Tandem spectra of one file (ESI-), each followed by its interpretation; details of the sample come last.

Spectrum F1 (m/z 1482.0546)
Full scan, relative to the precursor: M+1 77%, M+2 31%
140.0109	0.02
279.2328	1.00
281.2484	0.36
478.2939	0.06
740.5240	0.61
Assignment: Composition C82H151N2O16P2-; not identified further. Likely class: Glycerophospholipids. Another ion of the same compound would help confirm this. RT = 9.3 min CE 25.
Annotated peaks: 279.2328 C18H31O2-; 281.2484 C18H33O2-; 478.2939 C23H45NO7P-

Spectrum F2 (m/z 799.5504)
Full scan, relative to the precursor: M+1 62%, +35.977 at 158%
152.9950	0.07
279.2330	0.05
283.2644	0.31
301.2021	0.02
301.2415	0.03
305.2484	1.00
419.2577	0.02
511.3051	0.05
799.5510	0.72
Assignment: Head-group and chain ions give phosphatidylglycerol (or its isomer BMP): PG 18:0_20:3, C44H81O10P, [M-H]-. RT = 9.4 min CE 25.
Annotated peaks: 152.9950 C3H6O5P-; 279.2330 C18H31O2-; 283.2644 C18H35O2-; 305.2484 C20H33O2-; 511.3051 C24H48O9P-; 799.5510 C44H80O10P- (precursor)

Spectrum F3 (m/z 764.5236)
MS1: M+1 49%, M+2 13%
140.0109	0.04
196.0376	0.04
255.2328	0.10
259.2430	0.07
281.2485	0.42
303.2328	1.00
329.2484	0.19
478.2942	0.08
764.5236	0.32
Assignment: phosphatidylethanolamine; PE 18:1_20:4; C43H76NO8P; [M-H]-. Double-bond positions are not determined. RT = 9.0 min CE 25.
Annotated peaks: 140.0109 C2H7NO4P-; 255.2328 C16H31O2-; 259.2430 C19H31-; 281.2485 C18H33O2-; 303.2328 C20H31O2-; 329.2484 C22H33O2-; 478.2942 C23H45NO7P-; 764.5236 C43H75NO8P- (precursor)

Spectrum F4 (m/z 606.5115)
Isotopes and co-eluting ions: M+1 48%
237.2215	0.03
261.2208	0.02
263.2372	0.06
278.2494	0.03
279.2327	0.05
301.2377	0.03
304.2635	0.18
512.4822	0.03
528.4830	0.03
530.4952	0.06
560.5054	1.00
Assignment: Composition C37H68NO5-; not identified further. Likely class: Sphingolipids. RT = 9.1 min CE 25.
Annotated peaks: 263.2372 C18H31O-; 279.2327 C18H31O2-; 304.2635 C20H34NO-; 530.4952 C35H64NO2- (loss of C2H4O3); 560.5054 C36H66NO3- (loss of CH2O2)

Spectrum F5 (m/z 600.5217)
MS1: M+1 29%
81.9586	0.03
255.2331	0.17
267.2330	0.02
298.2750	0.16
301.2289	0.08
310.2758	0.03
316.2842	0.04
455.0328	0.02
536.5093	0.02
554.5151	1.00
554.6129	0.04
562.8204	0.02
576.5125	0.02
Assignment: Composition C35H70NO6-; not identified further. Likely class: Sphingolipids. RT = 9.3 min CE 25.
Annotated peaks: 255.2331 C16H31O2-; 298.2750 C18H36NO2-; 554.5151 C34H68NO4- (loss of CH2O2)

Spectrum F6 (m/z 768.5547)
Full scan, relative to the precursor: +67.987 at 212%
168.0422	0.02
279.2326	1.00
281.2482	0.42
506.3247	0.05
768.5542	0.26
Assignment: Likely formula C43H80NO8P ([M-H]-, ion C43H79NO8P-). Likely class: Glycerophospholipids. RT = 9.0 min CE 25.
Annotated peaks: 279.2326 C18H31O2-; 281.2482 C18H33O2-; 506.3247 C25H49NO7P-; 768.5542 C43H79NO8P- (precursor)
Possible structures for C43H80NO8P [M-H]- (probability): PE-NMe2(18:2(9Z,12Z)/18:1(9Z)), CCCCCC=CCC=CCCCCCCCC(=O)OCC(COP(=O)(O)OCCN(C)C)OC(=O)CCCCCCCC=CCCCCCCCC (0.14); PE-NMe2(18:1(9Z)/18:2(9Z,12Z)), CCCCCC=CCC=CCCCCCCCC(=O)OC(COC(=O)CCCCCCCC=CCCCCCCCC)COP(=O)(O)OCCN(C)C (0.03); not listed (0.83)

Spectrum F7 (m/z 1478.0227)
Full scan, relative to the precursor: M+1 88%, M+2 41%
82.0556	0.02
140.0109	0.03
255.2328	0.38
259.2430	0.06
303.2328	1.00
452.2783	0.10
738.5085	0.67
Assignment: Composition C82H147N2O16P2-; not identified further. Likely class: Glycerophospholipids. Another ion of the same compound would help confirm this. RT = 9.0 min CE 25.
Annotated peaks: 255.2328 C16H31O2-; 259.2430 C19H31-; 303.2328 C20H31O2-; 452.2783 C21H43NO7P-

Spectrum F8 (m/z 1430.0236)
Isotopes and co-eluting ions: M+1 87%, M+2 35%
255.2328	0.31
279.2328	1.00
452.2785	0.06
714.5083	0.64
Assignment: Composition C78H147N2O16P2-; not identified further. Likely class: Glycerophospholipids. Another ion of the same compound would help confirm this. RT = 9.2 min CE 25.
Annotated peaks: 255.2328 C16H31O2-; 279.2328 C18H31O2-; 452.2785 C21H43NO7P-

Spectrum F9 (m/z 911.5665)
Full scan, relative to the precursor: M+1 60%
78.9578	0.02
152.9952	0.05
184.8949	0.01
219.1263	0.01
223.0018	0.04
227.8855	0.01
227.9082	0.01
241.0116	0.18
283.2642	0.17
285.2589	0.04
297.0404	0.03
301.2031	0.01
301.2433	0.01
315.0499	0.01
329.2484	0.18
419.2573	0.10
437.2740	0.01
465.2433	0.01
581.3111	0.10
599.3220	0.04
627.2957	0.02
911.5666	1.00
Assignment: Lipid: PI 18:0_22:5 (C49H85O13P, [M-H]-). RT = 9.1 min CE 25.
Annotated peaks: 152.9952 C3H6O5P-; 223.0018 C6H8O7P-; 241.0116 C6H10O8P-; 283.2642 C18H35O2-; 285.2589 C21H33-; 297.0404 C16H9O6-; 315.0499 C16H11O7-; 329.2484 C22H33O2-; 419.2573 C21H40O6P-; 437.2740 C21H41O9-; 465.2433 C32H33O3-; 911.5666 C49H84O13P- (precursor)

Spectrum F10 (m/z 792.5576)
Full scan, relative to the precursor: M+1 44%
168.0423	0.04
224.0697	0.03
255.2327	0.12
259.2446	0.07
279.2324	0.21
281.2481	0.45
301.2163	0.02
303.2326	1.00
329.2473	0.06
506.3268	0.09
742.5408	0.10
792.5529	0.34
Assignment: Composition C45H79NO8P-; not identified further. Likely class: Glycerophospholipids. RT = 9.0 min CE 25.
Annotated peaks: 255.2327 C16H31O2-; 279.2324 C18H31O2-; 281.2481 C18H33O2-; 303.2326 C20H31O2-; 742.5408 C41H77NO8P- (loss of C4H2); 792.5529 C45H79NO8P- (precursor)

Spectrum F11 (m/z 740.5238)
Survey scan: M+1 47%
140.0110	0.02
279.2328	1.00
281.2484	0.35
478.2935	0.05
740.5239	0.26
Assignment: Fragments are those of a phosphatidylethanolamine. Mass fits PE 18:1_18:2, C41H76NO8P, as [M-H]-. RT = 9.3 min CE 25.
Annotated peaks: 279.2328 C18H31O2-; 281.2484 C18H33O2-; 478.2935 C23H45NO7P-; 740.5239 C41H75NO8P- (precursor)

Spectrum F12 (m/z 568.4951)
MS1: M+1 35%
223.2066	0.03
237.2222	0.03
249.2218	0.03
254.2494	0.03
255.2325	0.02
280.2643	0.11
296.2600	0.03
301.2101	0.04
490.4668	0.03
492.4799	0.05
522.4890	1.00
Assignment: Composition C34H66NO5-; not identified further. Likely class: Sphingolipids. RT = 9.3 min CE 25.
Annotated peaks: 280.2643 C18H34NO-; 522.4890 C33H64NO3- (loss of CH2O2)

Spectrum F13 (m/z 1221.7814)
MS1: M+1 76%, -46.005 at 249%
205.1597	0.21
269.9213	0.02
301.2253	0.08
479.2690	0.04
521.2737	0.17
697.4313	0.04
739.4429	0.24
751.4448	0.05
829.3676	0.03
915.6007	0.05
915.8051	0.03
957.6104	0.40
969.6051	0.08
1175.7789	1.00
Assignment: Composition C74H109O14-; not identified further. Likely class: Carboxylic acids and derivatives. RT = 9.0 min CE 25.
Annotated peaks: 205.1597 C14H21O-; 739.4429 C43H63O10-; 915.6007 C56H83O10-; 957.6104 C58H85O11-; 1175.7789 C73H107O12- (loss of CH2O2)

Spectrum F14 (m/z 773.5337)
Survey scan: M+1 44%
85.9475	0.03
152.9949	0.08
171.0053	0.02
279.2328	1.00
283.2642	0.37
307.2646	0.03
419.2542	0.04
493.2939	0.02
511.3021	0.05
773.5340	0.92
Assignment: Fragments are those of a phosphatidylglycerol (or its isomer BMP). Mass fits PG 18:0_18:2, C42H79O10P, as [M-H]-. RT = 9.1 min CE 25.
Annotated peaks: 152.9949 C3H6O5P-; 279.2328 C18H31O2-; 283.2642 C18H35O2-; 773.5340 C42H78O10P- (precursor)

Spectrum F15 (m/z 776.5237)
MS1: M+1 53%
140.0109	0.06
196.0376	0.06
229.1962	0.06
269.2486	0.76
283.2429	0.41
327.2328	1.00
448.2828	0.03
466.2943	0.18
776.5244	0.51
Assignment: [M-H]- of PE 17:0_22:6, C44H76NO8P (rule-based lipid annotation). RT = 9.2 min CE 25.
Annotated peaks: 140.0109 C2H7NO4P-; 196.0376 C5H11NO5P-; 229.1962 C17H25-; 269.2486 C17H33O2-; 283.2429 C21H31-; 327.2328 C22H31O2-; 466.2943 C22H45NO7P-; 776.5244 C44H75NO8P- (precursor)

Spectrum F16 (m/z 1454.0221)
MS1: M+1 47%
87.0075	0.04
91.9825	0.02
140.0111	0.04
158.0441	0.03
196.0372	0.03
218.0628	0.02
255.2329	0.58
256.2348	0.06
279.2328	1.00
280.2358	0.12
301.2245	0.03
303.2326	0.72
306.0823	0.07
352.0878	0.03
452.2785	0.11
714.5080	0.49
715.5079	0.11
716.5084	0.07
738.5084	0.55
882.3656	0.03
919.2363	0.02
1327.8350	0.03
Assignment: Composition C80H147N2O16P2-; not identified further. Likely class: Glycerophospholipids. Another ion of the same compound would help confirm this. RT = 9.2 min CE 25.
Annotated peaks: 140.0111 C2H7NO4P-; 255.2329 C16H31O2-; 279.2328 C18H31O2-; 303.2326 C20H31O2-; 452.2785 C21H43NO7P-

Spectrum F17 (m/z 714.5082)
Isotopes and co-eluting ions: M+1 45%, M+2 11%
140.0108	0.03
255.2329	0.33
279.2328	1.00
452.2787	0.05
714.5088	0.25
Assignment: PE 16:0_18:2, C39H74NO8P, [M-H]-; phosphatidylethanolamine by its class-specific fragments. Double-bond positions are not determined. Possibly an in-source product of F16. RT = 9.2 min CE 25.
Annotated peaks: 255.2329 C16H31O2-; 279.2328 C18H31O2-; 452.2787 C21H43NO7P-; 714.5088 C39H73NO8P- (precursor)

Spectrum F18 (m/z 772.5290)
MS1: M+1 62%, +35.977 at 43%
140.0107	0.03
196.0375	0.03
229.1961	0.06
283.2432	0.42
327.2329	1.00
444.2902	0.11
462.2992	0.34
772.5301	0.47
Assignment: Likely formula C45H76NO7P ([M-H]-, ion C45H75NO7P-). Likely class: Glycerophospholipids. RT = 9.3 min CE 25.
Annotated peaks: 229.1961 C17H25-; 283.2432 C21H31-; 327.2329 C22H31O2-; 462.2992 C23H45NO6P-; 772.5301 C45H75NO7P- (precursor)

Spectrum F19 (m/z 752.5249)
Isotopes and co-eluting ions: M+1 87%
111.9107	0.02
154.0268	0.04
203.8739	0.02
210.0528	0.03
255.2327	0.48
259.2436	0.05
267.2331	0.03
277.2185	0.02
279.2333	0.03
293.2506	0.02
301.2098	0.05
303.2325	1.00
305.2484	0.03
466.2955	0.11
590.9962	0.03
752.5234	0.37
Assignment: Likely formula C42H76NO8P ([M-H]-, ion C42H75NO8P-). Likely class: Glycerophospholipids. RT = 9.0 min CE 25.
Annotated peaks: 154.0268 C3H9NO4P-; 255.2327 C16H31O2-; 259.2436 C19H31-; 303.2325 C20H31O2-; 752.5234 C42H75NO8P- (precursor)
Possible structures for C42H76NO8P [M-H]- (probability): CCCCCC=CCC=CCC=CCC=CCCCC(=O)OC(COC(=O)CCCCCCCCCCCCCCC)COP(=O)(O)OCCNC (0.21); CCC=CCC=CCC=CCC=CCCCCCCC(=O)OCC(COP(=O)(O)OCCNC)OC(=O)CCCCCCCCCCCCCCC (0.14); CCC=CCC=CCC=CCCCCCCCC(=O)OCC(COP(=O)(O)OCCNC)OC(=O)CCCCCCCC=CCCCCCCCC (0.05); not listed (0.60)

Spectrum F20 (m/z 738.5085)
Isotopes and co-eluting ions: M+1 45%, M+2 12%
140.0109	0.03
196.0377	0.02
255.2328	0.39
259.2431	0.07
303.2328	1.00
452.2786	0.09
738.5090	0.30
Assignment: Head-group and chain ions give phosphatidylethanolamine: PE 16:0_20:4, C41H74NO8P, [M-H]-. Double-bond positions are not determined. RT = 9.0 min CE 25.
Annotated peaks: 255.2328 C16H31O2-; 259.2431 C19H31-; 303.2328 C20H31O2-; 452.2786 C21H43NO7P-; 738.5090 C41H73NO8P- (precursor)

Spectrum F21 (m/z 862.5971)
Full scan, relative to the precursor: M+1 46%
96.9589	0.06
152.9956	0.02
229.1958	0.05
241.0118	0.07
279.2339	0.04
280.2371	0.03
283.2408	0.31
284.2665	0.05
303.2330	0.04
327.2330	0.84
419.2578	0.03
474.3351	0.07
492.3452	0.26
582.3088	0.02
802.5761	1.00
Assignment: Likely formula C48H84NO7P ([M+HCOO]-, ion C49H85NO9P-). Likely class: Glycerophospholipids. RT = 9.1 min CE 25.
Annotated peaks: 229.1958 C17H25-; 241.0118 C6H10O8P-; 327.2330 C22H31O2-; 474.3351 C25H49NO5P-; 492.3452 C25H51NO6P-; 802.5761 C47H81NO7P- (loss of C2H4O2)

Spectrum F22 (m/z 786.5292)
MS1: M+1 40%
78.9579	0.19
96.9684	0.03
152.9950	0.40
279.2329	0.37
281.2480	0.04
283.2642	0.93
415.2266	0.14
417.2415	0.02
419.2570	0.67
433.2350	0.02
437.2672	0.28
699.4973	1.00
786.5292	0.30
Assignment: PS 18:0_18:2, C42H78NO10P, [M-H]-; phosphatidylserine by its class-specific fragments. RT = 9.1 min CE 25.
Annotated peaks: 152.9950 C3H6O5P-; 279.2329 C18H31O2-; 283.2642 C18H35O2-; 415.2266 C28H31O3-; 419.2570 C21H40O6P-; 437.2672 C21H42O7P-; 699.4973 C39H72O8P- (loss of C3H5NO2); 786.5292 C42H77NO10P- (precursor)

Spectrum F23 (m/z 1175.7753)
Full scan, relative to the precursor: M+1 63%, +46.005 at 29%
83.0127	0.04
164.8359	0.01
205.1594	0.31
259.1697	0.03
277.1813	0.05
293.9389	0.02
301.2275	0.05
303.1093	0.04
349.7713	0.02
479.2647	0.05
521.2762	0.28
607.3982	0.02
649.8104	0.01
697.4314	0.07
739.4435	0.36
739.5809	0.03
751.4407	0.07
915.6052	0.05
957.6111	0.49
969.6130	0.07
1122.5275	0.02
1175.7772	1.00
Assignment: C73H108O12, [M-H]-: Antioxidant 1010 or an isomer (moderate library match). CC(C)(C)c1cc(CCC(=O)OCC(COC(=O)CCc2cc(C(C)(C)C)c(O)c(C(C)(C)C)c2)(COC(=O)CCc2cc(C(C)(C)C)c(O)c(C(C)(C)C)c2)COC(=O)CCc2cc(C(C)(C)C)c(O)c(C(C)(C)C)c2)cc(C(C)(C)C)c1O. Belongs to Carboxylic acids and derivatives. RT = 9.1 min CE 25.
Annotated peaks: 205.1594 C14H21O-; 277.1813 C17H25O3-; 697.4314 C41H61O9-; 739.4435 C43H63O10-; 751.4407 C44H63O10-; 957.6111 C58H85O11-; 1175.7772 C73H107O12- (precursor)

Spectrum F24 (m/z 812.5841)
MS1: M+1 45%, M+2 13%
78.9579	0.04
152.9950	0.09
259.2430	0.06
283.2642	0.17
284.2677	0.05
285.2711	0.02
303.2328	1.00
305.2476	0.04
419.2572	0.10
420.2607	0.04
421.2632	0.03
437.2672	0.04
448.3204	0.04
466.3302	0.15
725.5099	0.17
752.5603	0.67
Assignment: Likely formula C44H82NO7P ([M+HCOO]-, ion C45H83NO9P-). Likely class: Glycerophospholipids. RT = 9.3 min CE 25.
Annotated peaks: 152.9950 C3H6O5P-; 259.2430 C19H31-; 283.2642 C18H35O2-; 303.2328 C20H31O2-; 305.2476 C20H33O2-; 419.2572 C21H40O6P-; 437.2672 C21H42O7P-; 448.3204 C23H47NO5P-; 466.3302 C23H49NO6P-; 725.5099 C41H74O8P- (loss of C4H9NO); 752.5603 C43H79NO7P- (loss of C2H4O2)

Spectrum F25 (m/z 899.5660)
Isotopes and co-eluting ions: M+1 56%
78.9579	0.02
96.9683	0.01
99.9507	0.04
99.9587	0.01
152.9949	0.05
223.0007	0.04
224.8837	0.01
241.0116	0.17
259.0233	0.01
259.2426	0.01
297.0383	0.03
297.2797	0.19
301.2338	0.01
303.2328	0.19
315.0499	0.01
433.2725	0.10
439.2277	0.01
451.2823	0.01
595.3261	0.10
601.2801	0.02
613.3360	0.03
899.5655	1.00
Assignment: [M-H]- of PI 19:0_20:4, C48H85O13P (rule-based lipid annotation). RT = 9.1 min CE 25.
Annotated peaks: 152.9949 C3H6O5P-; 223.0007 C6H8O7P-; 241.0116 C6H10O8P-; 259.2426 C19H31-; 297.0383 C9H14O9P-; 297.2797 C19H37O2-; 303.2328 C20H31O2-; 315.0499 C16H11O7-; 433.2725 C22H42O6P-; 439.2277 C30H31O3-; 595.3261 C28H52O11P-; 613.3360 C28H54O12P-; 899.5655 C48H84O13P- (precursor)

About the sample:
Species: Mus musculus
Acquired on: Thermo Q Exactive Plus Orbitrap
Study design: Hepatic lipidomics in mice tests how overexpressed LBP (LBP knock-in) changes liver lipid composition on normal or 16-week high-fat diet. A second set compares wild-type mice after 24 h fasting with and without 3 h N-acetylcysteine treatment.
Run details: genotype: wild type; method: negative mode, reversed phase C18; time: 3 h NAC; treatment: 24 h fasting then N-acetylcysteine; material: liver
Title: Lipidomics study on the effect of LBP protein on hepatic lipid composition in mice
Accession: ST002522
